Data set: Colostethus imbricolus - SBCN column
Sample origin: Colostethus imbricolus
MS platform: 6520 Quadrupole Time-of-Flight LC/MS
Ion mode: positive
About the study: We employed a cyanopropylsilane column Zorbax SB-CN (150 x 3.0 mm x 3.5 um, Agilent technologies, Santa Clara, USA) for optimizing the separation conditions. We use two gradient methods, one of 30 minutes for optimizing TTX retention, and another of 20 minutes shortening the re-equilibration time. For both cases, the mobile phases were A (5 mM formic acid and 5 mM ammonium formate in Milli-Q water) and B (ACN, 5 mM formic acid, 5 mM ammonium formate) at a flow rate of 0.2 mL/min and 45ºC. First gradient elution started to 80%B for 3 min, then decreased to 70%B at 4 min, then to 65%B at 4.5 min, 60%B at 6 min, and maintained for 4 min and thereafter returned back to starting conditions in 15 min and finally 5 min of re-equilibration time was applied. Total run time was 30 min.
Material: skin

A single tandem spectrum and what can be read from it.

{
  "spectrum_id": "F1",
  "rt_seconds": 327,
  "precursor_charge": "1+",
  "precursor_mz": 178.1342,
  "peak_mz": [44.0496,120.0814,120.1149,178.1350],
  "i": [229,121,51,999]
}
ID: [M+H]+ of C10H15N3: CC(N)=NCc1cccc(CN)c1.
Structure candidates for C10H15N3 [M+H]+, most likely first: 90% CC(N)=NCc1cccc(CN)c1; 10% not listed
Peak formulas, by exact mass: 44.0496 C2H6N+; 120.0814 C8H10N+ (*Cc1cccc(CN)c1); 178.1350 C10H16N3+ precursor
